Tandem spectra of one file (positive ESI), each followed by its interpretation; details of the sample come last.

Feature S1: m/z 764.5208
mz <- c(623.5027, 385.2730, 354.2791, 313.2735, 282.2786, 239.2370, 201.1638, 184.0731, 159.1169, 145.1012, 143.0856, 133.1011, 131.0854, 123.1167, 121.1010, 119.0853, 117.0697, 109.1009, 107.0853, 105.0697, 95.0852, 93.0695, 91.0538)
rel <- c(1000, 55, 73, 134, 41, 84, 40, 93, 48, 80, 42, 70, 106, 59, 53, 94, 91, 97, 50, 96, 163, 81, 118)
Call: Composition C43H75NO8P+; not identified further. Likely class: Glycerophospholipids. RT 18.8 min.
Peaks: 91.0538 C7H7+ | 93.0695 C7H9+ | 95.0852 C7H11+ | 105.0697 C8H9+ | 107.0853 C8H11+ | 109.1009 C8H13+ | 117.0697 C9H9+ | 119.0853 C9H11+ | 121.1010 C9H13+ | 123.1167 C9H15+ | 131.0854 C10H11+ | 133.1011 C10H13+ | 143.0856 C11H11+ | 145.1012 C11H13+ | 159.1169 C12H15+ | 184.0731 C5H15NO4P+ | 201.1638 C15H21+ | 239.2370 C16H31O+ | 282.2786 C18H36NO+ | 313.2735 C19H37O3+ | 354.2791 C24H36NO+ | 385.2730 C25H37O3+ | 623.5027 C41H67O4+ (loss of C2H8NO4P)

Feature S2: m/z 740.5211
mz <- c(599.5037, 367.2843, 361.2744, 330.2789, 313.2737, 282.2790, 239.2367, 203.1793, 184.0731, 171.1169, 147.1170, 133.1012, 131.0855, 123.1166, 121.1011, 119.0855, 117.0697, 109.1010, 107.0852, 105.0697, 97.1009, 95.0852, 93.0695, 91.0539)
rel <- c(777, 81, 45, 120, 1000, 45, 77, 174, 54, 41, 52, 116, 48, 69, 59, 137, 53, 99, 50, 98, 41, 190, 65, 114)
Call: Composition C41H75NO8P+; not identified further. RT 19.3 min.
Peaks: 91.0539 C7H7+ | 93.0695 C7H9+ | 95.0852 C7H11+ | 97.1009 C7H13+ | 105.0697 C8H9+ | 107.0852 C8H11+ | 109.1010 C8H13+ | 117.0697 C9H9+ | 119.0855 C9H11+ | 121.1011 C9H13+ | 123.1166 C9H15+ | 131.0855 C10H11+ | 133.1012 C10H13+ | 147.1170 C11H15+ | 171.1169 C13H15+ | 184.0731 C5H15NO4P+ | 203.1793 C15H23+ | 239.2367 C16H31O+ | 282.2790 C18H36NO+ | 313.2737 C19H37O3+ | 330.2789 C22H36NO+ | 361.2744 C23H37O3+ | 367.2843 C22H39O4+ | 599.5037 C39H67O4+ (loss of C2H8NO4P)

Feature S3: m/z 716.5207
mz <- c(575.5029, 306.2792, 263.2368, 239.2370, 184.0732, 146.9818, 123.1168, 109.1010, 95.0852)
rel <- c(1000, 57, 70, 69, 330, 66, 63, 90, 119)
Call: Composition C39H75NO8P+; not identified further. Likely class: Glycerophospholipids. RT 19.5 min.
Peaks: 95.0852 C7H11+ | 109.1010 C8H13+ | 123.1168 C9H15+ | 184.0732 C5H15NO4P+ | 239.2370 C16H31O+ | 263.2368 C18H31O+ | 306.2792 C20H36NO+ | 575.5029 C37H67O4+ (loss of C2H8NO4P)

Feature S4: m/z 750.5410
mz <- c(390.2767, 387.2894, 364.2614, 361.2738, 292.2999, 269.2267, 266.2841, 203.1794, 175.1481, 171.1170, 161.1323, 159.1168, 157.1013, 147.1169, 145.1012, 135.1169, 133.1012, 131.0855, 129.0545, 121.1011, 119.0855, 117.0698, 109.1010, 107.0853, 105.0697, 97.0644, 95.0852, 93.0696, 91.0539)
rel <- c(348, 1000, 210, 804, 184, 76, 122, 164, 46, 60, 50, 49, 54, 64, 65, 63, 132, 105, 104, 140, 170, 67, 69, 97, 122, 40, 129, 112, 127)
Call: Composition C43H77NO7P+; not identified further. Likely class: Glycerophospholipids. RT 20.4 min.
Peaks: 91.0539 C7H7+ | 93.0696 C7H9+ | 95.0852 C7H11+ | 97.0644 C6H9O+ | 105.0697 C8H9+ | 107.0853 C8H11+ | 109.1010 C8H13+ | 117.0698 C9H9+ | 119.0855 C9H11+ | 121.1011 C9H13+ | 129.0545 C6H9O3+ | 131.0855 C10H11+ | 133.1012 C10H13+ | 135.1169 C10H15+ | 145.1012 C11H13+ | 147.1169 C11H15+ | 157.1013 C12H13+ | 159.1168 C12H15+ | 161.1323 C12H17+ | 171.1170 C13H15+ | 175.1481 C13H19+ | 203.1794 C15H23+ | 266.2841 C18H36N+ | 269.2267 C20H29+ | 292.2999 C20H38N+ | 361.2738 C23H37O3+ | 364.2614 C18H39NO4P+ | 387.2894 C25H39O3+ | 390.2767 C20H41NO4P+

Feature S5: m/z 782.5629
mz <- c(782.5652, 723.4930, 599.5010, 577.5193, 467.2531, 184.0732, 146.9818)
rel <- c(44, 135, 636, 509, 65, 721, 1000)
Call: Lipid PC 34:1 (C42H82NO8P, [M+Na]+); chains and positions are not fixed. RT 20.6 min.
Peaks: 146.9818 C2H5NaO4P+ | 467.2531 C23H41NaO6P+ | 577.5193 C37H69O4+ | 599.5010 C37H68NaO4+ (loss of C5H14NO4P) | 723.4930 C39H73NaO8P+ (loss of C3H9N) | 782.5652 precursor

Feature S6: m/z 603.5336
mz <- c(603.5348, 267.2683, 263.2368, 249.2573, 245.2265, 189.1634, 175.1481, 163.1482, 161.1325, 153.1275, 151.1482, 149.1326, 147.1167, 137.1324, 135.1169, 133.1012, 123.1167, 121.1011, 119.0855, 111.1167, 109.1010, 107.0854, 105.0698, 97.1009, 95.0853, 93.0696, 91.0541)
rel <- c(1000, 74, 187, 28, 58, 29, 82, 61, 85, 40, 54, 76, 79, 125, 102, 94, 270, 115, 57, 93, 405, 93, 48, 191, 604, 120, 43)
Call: Ion C39H71O4+, likely [M+H-H2O]+ of C39H72O5; structure open. RT 21.3 min.
Peaks: 91.0541 C7H7+ | 93.0696 C7H9+ | 95.0853 C7H11+ | 97.1009 C7H13+ | 105.0698 C8H9+ | 107.0854 C8H11+ | 109.1010 C8H13+ | 111.1167 C8H15+ | 119.0855 C9H11+ | 121.1011 C9H13+ | 123.1167 C9H15+ | 133.1012 C10H13+ | 135.1169 C10H15+ | 137.1324 C10H17+ | 147.1167 C11H15+ | 149.1326 C11H17+ | 151.1482 C11H19+ | 153.1275 C10H17O+ | 161.1325 C12H17+ | 163.1482 C12H19+ | 175.1481 C13H19+ | 189.1634 C14H21+ | 245.2265 C18H29+ | 249.2573 C18H33+ | 263.2368 C18H31O+ | 267.2683 C18H35O+ | 603.5348 precursor

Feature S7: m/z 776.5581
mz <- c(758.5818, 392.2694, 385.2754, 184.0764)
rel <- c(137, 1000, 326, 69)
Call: Composition C45H79NO7P+; not identified further. RT 21.5 min.
Peaks: 184.0764 C12H10NO+ | 385.2754 C28H35N+•

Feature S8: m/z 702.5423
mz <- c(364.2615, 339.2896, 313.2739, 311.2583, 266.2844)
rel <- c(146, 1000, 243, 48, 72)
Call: Ion C39H77NO7P+, likely [M+H]+ of C39H76NO7P; structure open. Likely class: Glycerophospholipids. RT 21.8 min.
Peaks: 266.2844 C18H36N+ | 311.2583 C19H35O3+ | 313.2739 C19H37O3+ | 339.2896 C21H39O3+ | 364.2615 C18H39NO4P+

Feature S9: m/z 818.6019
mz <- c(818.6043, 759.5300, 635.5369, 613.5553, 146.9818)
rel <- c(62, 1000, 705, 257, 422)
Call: Ion C46H86NNaO7P+, likely [M+Na]+ of C46H86NO7P; structure open. RT 21.8 min.
Peaks: 146.9818 C2H5NaO4P+ | 613.5553 C41H73O3+ | 759.5300 C43H77NaO7P+ (loss of C3H9N) | 818.6043 precursor

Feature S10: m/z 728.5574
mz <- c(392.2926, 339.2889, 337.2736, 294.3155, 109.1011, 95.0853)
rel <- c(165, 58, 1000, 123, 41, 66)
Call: Composition C41H79NO7P+; not identified further. Likely class: Glycerophospholipids. RT 22.1 min.
Peaks: 95.0853 C7H11+ | 109.1011 C8H13+ | 294.3155 C20H40N+ | 337.2736 C21H37O3+ | 339.2889 C21H39O3+ | 392.2926 C20H43NO4P+

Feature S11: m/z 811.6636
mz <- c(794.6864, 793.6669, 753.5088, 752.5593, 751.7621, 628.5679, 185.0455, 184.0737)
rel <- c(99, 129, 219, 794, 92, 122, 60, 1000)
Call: Level 3: SM 42:3;O2 | C47H91N2O6P | [M+H]+. RT 22.2 min.
Peaks: 184.0737 C5H15NO4P+ | 628.5679 C41H74NO3+ (loss of C6H18NO3P)

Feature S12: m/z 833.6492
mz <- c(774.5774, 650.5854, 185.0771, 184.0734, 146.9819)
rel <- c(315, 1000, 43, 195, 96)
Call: Ion C47H91N2NaO6P+, likely [M+Na]+ of C47H91N2O6P; structure open. Likely class: Sphingolipids. RT 22.6 min.
Peaks: 146.9819 C2H5NaO4P+ | 774.5774 C44H82NNaO6P+ (loss of C3H9N)

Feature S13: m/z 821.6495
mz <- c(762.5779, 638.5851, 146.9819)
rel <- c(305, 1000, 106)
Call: Ion C46H91N2NaO6P+, likely [M+Na]+ of C46H91N2O6P; structure open. RT 22.9 min.
Peaks: 146.9819 C2H5NaO4P+ | 762.5779 C43H82NNaO6P+ (loss of C3H9N)

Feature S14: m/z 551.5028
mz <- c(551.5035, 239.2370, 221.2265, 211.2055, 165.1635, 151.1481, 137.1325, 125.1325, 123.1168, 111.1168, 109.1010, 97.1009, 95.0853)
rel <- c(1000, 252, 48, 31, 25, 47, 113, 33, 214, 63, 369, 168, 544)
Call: Composition C35H67O4+; not identified further. Likely class: Glycerolipids. RT 23.2 min.
Peaks: 95.0853 C7H11+ | 97.1009 C7H13+ | 109.1010 C8H13+ | 111.1168 C8H15+ | 123.1168 C9H15+ | 125.1325 C9H17+ | 137.1325 C10H17+ | 151.1481 C11H19+ | 165.1635 C12H21+ | 211.2055 C14H27O+ | 221.2265 C16H29+ | 239.2370 C16H31O+ | 551.5035 precursor

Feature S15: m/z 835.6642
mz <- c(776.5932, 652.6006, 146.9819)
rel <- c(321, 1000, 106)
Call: Lipid SM 42:2;O2 (C47H93N2O6P, [M+Na]+); chains and positions are not fixed. RT 23.4 min.
Peaks: 146.9819 C2H5NaO4P+ | 776.5932 C44H84NNaO6P+ (loss of C3H9N)

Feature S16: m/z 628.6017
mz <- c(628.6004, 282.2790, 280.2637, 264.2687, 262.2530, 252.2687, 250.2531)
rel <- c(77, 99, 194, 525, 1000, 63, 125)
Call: Composition C42H78NO2+; not identified further. Likely class: Sphingolipids. RT 23.7 min.
Peaks: 250.2531 C17H32N+ | 252.2687 C17H34N+ | 262.2530 C18H32N+ | 264.2687 C18H34N+ | 280.2637 C18H34NO+ | 282.2790 C18H36NO+ | 628.6004 precursor

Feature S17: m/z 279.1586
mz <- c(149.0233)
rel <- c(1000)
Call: Ion C16H23O4+, likely [M+H]+ of C16H22O4; structure open. Likely class: Benzene and substituted derivatives. RT 23.7 min.
Possible structures for C16H22O4 [M+H]+ (probability): Diisobutyl phthalate, CC(C)COC(=O)c1ccccc1C(=O)OCC(C)C (0.29) | Dibutyl phthalate, CCCCOC(=O)c1ccccc1C(=O)OCCCC (0.08) | Octyl hydrogen phthalate, CCCCCCCCOC(=O)c1ccccc1C(=O)O (0.06) | none of these (0.57)
Peaks: 149.0233 C8H5O3+ (loss of C8H18O)

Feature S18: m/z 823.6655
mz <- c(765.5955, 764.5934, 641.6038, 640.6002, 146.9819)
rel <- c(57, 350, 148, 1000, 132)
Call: Ion C46H93N2NaO6P+, likely [M+Na]+ of C46H93N2O6P; structure open. RT 23.8 min.
Peaks: 146.9819 C2H5NaO4P+ | 640.6002 C41H79NNaO2+ (loss of C5H14NO4P) | 764.5934 C43H84NNaO6P+ (loss of C3H9N)

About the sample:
Acquired on: LTQ Velos ETD
Run type: pooled QC
Method: LC-MS/MS lipidomics positive mode
Study: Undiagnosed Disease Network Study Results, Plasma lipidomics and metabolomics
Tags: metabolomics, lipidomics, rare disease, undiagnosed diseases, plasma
